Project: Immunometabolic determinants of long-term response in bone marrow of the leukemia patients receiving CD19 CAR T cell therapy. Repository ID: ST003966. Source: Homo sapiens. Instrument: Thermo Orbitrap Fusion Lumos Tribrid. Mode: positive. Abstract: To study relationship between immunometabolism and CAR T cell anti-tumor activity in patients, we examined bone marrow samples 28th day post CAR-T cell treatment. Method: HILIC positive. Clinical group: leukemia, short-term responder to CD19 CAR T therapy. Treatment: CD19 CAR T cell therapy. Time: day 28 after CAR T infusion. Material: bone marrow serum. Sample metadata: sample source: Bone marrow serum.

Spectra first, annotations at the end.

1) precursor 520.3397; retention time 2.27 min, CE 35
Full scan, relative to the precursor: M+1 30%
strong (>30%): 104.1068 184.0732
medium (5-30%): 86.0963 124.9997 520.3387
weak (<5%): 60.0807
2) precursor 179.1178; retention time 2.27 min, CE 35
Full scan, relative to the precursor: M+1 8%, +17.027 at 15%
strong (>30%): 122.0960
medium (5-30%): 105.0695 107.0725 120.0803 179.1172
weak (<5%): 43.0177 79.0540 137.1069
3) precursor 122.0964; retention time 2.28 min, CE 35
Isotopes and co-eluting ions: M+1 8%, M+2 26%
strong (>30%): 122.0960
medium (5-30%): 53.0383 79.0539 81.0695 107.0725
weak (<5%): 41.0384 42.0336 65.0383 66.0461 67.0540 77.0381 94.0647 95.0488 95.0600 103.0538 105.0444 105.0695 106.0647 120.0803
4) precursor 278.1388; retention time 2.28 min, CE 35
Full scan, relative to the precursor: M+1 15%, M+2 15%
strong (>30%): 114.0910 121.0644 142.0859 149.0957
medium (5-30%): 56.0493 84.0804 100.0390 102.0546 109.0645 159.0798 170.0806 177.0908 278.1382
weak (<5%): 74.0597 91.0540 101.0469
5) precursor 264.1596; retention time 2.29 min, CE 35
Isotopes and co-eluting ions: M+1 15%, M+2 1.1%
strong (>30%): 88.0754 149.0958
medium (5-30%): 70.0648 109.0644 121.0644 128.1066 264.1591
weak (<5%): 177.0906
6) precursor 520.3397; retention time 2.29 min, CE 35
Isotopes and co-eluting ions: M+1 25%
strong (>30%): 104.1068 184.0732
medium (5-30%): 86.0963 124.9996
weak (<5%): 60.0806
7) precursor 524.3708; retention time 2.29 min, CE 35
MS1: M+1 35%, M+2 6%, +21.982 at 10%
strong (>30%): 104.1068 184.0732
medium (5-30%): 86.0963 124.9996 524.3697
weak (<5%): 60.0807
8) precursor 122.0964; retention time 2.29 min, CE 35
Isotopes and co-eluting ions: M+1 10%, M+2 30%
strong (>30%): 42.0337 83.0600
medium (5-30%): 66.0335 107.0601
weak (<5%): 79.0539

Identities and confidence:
1 (520.3397): LPC 18:2, C26H50NO7P, [M+H]+; lysophosphatidylcholine by its class-specific fragments. The chain is known only by its carbons and double bonds.
Fragment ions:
86.0963 C5H12N+
104.1068 C5H14NO+
124.9997 C2H6O4P+
184.0732 C5H15NO4P+
520.3387 C26H51NO7P+ precursor
2 (179.1178): The ion is C10H15N2O+. Likely class: Benzene and substituted derivatives. Confidence 1.00.
Fragment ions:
43.0177 C2H3O+
105.0695 C8H9+
120.0803 C8H10N+
122.0960 C8H12N+
179.1172 C10H15N2O+ precursor
3 (122.0964): The ion is C8H12N+. Likely class: Pyridines and derivatives. May be an in-source fragment. May be an in-source fragment of 2.
Fragment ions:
41.0384 C3H5+
42.0336 C2H4N+
53.0383 C4H5+
65.0383 C5H5+
77.0381 C6H5+
79.0539 C6H7+
81.0695 C6H9+
105.0695 C8H9+
106.0647 C7H8N+
107.0725 C7H9N+•
122.0960 C8H12N+ precursor
4 (278.1388): The ion is C15H20NO4+. Likely class: Carboxylic acids and derivatives.
Fragment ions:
56.0493 C3H6N+
84.0804 C5H10N+
100.0390 C4H6NO2+
102.0546 C4H8NO2+
109.0645 C7H9O+
114.0910 C6H12NO+
121.0644 C8H9O+
142.0859 C7H12NO2+
149.0957 C10H13O+
159.0798 C11H11O+
170.0806 C8H12NO3+
177.0908 C11H13O2+
278.1382 C15H20NO4+ precursor
5 (264.1596): The ion is C15H22NO3+. Likely class: Organooxygen compounds.
Fragment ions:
70.0648 C4H8N+
88.0754 C4H10NO+
109.0644 C7H9O+
121.0644 C8H9O+
128.1066 C7H14NO+
149.0958 C10H13O+
264.1591 C15H22NO3+ precursor
6 (520.3397): lysophosphatidylcholine; LPC 18:2; C26H50NO7P; [M+H]+.
Fragment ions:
60.0806 C3H10N+
86.0963 C5H12N+
104.1068 C5H14NO+
124.9996 C2H6O4P+
184.0732 C5H15NO4P+
7 (524.3708): Level 3: LPC 18:0 | C26H54NO7P | [M+H]+.
Fragment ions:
86.0963 C5H12N+
104.1068 C5H14NO+
124.9996 C2H6O4P+
184.0732 C5H15NO4P+
524.3697 C26H55NO7P+ precursor
8 (122.0964): The ion is C8H12N+. May be an in-source fragment.
Fragment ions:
42.0337 C2H4N+
66.0335 C4H4N+
